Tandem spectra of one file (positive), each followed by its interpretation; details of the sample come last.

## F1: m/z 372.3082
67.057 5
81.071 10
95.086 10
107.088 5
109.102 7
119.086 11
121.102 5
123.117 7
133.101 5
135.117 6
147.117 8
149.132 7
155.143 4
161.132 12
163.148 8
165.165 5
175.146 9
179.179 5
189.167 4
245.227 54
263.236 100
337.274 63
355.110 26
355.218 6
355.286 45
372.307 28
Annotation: Fragment formulas: 355.286 C21H39O4+, 337.274 C21H37O3+, 263.236 C18H31O+, 245.227 C18H29+, 161.132 C12H17+, 119.086 C9H11+. Composition C21H42NO4+; not identified further. RT = 143 s

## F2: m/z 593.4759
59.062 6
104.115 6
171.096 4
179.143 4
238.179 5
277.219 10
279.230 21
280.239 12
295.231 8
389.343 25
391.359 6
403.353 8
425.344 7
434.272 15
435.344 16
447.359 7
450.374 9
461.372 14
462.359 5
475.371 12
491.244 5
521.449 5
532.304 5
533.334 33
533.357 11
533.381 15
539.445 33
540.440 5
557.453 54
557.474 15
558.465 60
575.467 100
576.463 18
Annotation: Peaks explained: 575.467 C36H63O5+, 557.453 C36H61O4+, 539.445 C36H59O3+, 391.359 C26H47O2+, 389.343 C26H45O2+, 179.143 C12H19O+. Composition C36H65O6+; not identified further. RT = 115 s

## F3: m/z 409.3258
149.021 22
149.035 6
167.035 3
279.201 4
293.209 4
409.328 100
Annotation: Not annotated. RT = 121 s

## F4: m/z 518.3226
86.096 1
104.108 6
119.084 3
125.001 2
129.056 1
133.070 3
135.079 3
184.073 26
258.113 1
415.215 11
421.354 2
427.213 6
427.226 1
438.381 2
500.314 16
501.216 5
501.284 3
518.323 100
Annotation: Assigned ions: 500.314 C26H47NO6P+, 184.073 C5H15NO4P+. lysophosphatidylcholine; LPC 18:3; C26H48NO7P; [M+H]+. The chain is known only by its carbons and double bonds. RT = 70 s

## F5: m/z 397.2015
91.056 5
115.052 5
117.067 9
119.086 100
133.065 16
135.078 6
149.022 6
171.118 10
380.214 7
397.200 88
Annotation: Fragment formulas: 171.118 C13H15+, 149.022 C8H5O3+, 133.065 C9H9O+, 119.086 C9H11+. Composition C24H29O5+; not identified further. RT = 35 s.
Chance of each structure for C24H30O6 [M+H-H2O]+: Dimethyldibenzylidene sorbitol, Cc1ccc(C2OC3COC(c4ccc(C)c(C)c4)OC3C(C(O)CO)O2)cc1C, p=0.21; Cc1ccc(C)c(C2OC3COC(c4cc(C)ccc4C)OC3C(C(O)CO)O2)c1, p=0.07; something else, p=0.72

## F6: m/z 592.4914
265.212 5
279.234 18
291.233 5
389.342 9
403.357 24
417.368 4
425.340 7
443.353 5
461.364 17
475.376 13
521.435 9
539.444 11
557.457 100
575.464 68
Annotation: Ion C36H66NO5+, likely [M+NH4]+ of C36H62O5; structure open. RT = 156 s

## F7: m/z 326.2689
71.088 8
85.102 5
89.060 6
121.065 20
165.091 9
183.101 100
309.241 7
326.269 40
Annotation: Fragments: 309.241 C19H33O3+, 183.101 C10H15O3+, 165.091 C10H13O2+, 121.065 C8H9O+. Ion C19H36NO3+, likely [M+NH4]+ of C19H32O3; structure open. RT = 102 s.
Chance of each structure for C19H32O3 [M+NH4]+: 2-[2-[4-(2-methyloctan-2-yl)phenoxy]ethoxy]ethanol, CCCCCCC(C)(C)c1ccc(OCCOCCO)cc1, p=0.13; 2-[2-[4-(3,6-dimethylheptan-3-yl)phenoxy]ethoxy]ethanol, CCC(C)(CCC(C)C)c1ccc(OCCOCCO)cc1, p=0.05; 2-[2-(4-nonan-2-ylphenoxy)ethoxy]ethanol, CCCCCCCC(C)c1ccc(OCCOCCO)cc1, p=0.04; something else, p=0.78

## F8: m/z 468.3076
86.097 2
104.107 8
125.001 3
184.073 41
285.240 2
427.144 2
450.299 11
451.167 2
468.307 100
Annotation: Peaks explained: 450.299 C22H45NO6P+, 184.073 C5H15NO4P+, 125.001 C2H6O4P+, 104.107 C5H14NO+. Lipid: LPC 14:0 (C22H46NO7P, [M+H]+). Branching and the place of the chain on the backbone are not determined. RT = 61 s

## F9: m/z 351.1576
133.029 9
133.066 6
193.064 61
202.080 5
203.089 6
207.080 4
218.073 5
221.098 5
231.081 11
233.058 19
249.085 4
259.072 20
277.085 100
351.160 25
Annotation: Unknown. RT = 63 s

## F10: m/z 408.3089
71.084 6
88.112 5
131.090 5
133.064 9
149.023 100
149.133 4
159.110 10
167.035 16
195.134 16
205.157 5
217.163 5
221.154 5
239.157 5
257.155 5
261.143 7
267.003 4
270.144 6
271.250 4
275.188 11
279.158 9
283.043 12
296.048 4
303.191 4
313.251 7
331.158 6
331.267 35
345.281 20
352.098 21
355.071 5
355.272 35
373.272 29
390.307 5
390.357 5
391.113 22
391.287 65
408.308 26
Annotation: Peaks explained: 391.287 C24H39O4+, 373.272 C24H37O3+, 345.281 C23H37O2+, 279.158 C16H23O4+, 167.035 C8H7O4+, 149.023 C8H5O3+. Composition C24H42NO4+; not identified further. RT = 56 s.
Chance of each structure for C24H38O4 [M+NH4]+: Dioctyl Phthalate, CCCCCCCCOC(=O)c1ccccc1C(=O)OCCCCCCCC, p=0.23; Diisooctyl phthalate, CC(C)CCCCCOC(=O)c1ccccc1C(=O)OCCCCCC(C)C, p=0.09; something else, p=0.68

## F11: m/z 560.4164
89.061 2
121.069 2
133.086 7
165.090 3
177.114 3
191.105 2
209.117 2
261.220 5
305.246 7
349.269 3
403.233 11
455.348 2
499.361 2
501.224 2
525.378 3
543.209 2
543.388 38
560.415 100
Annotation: Fragments: 543.388 C30H55O8+, 403.233 C20H35O8+, 305.246 C20H33O2+. Ion C30H58NO8+, likely [M+NH4]+ of C30H54O8; structure open. RT = 97 s.
Chance of each structure for C30H54O8 [M+NH4]+: CCCCCCCCCCc1ccc(OCCOCCOCCOCCOCCOCCOCCO)cc1 (in silico), p=0.11; CCCCCCCC(C)(C)c1ccc(OCCOCCOCCOCCOCCOCCOCCO)cc1 (in silico), p=0.04; something else, p=0.85

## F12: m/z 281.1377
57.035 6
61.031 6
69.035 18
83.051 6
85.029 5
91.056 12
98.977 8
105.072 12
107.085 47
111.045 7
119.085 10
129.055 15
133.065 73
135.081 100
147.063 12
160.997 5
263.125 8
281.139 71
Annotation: Fragments: 135.081 C9H11O+, 133.065 C9H9O+, 129.055 C6H9O3+, 119.085 C9H11+, 107.085 C8H11+, 91.056 C7H7+. Composition C15H21O5+; not identified further. RT = 45 s

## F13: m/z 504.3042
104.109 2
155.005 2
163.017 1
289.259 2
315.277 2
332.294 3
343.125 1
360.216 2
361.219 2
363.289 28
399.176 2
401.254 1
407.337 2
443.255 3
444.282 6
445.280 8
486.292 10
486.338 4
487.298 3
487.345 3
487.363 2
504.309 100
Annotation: Peaks explained: 443.255 C23H40O6P+, 363.289 C23H39O3+, 360.216 C14H35NO7P+, 332.294 C22H38NO+, 163.017 C5H8O4P+. [M+H]+ of LPE 20:3, C25H46NO7P (rule-based lipid annotation). RT = 101 s

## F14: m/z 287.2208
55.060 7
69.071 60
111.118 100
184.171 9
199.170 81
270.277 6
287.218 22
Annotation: Composition C16H31O4+; not identified further. This ion alone may not settle the call. RT = 99 s

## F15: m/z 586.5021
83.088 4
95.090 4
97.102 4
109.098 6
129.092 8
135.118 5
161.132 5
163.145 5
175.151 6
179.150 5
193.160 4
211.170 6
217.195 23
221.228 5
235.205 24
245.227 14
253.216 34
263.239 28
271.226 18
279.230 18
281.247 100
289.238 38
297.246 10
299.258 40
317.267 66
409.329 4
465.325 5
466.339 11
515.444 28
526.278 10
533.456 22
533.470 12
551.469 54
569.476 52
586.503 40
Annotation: Peaks explained: 317.267 C18H37O4+, 281.247 C18H33O2+. Ion C34H68NO6+, likely [M+NH4]+ of C34H64O6; structure open. RT = 138 s

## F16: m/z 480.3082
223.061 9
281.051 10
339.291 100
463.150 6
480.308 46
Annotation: lysophosphatidylethanolamine; LPE 18:1; C23H46NO7P; [M+H]+. The chain is known only by its carbons and double bonds. RT = 104 s

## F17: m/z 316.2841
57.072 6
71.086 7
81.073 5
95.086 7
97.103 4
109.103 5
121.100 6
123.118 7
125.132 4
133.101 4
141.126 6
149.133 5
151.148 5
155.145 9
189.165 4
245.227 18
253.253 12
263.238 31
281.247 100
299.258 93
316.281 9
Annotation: Peaks explained: 299.258 C18H35O3+, 281.247 C18H33O2+, 263.238 C18H31O+, 245.227 C18H29+. Ion C18H38NO3+, likely [M+NH4]+ of C18H34O3; structure open. RT = 66 s.
Chance of each structure for C18H34O3 [M+NH4]+: 10-Oxooctadecanoic acid, CCCCCCCCC(=O)CCCCCCCCC(=O)O, p=0.19; FA 18:1+1O, CCCCCCCCC1OC1CCCCCCCC(=O)O, p=0.13; 9-Oxooctadecanoic acid, CCCCCCCCCC(=O)CCCCCCCC(=O)O, p=0.10; 8-oxo-octadecanoic acid, CCCCCCCCCCC(=O)CCCCCCC(=O)O, p=0.03; 12-Oxooctadecanoic acid, CCCCCCC(=O)CCCCCCCCCCC(=O)O, p=0.03; something else, p=0.52

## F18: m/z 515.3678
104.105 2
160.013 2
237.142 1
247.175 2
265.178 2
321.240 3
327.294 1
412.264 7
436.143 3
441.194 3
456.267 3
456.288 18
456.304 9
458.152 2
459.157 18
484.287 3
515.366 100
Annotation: No annotation. RT = 117 s

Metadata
Organism or sample type: Homo sapiens
Study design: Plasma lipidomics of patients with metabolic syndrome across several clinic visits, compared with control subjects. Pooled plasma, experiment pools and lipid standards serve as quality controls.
This injection: clinical group: control; material: plasma
Project: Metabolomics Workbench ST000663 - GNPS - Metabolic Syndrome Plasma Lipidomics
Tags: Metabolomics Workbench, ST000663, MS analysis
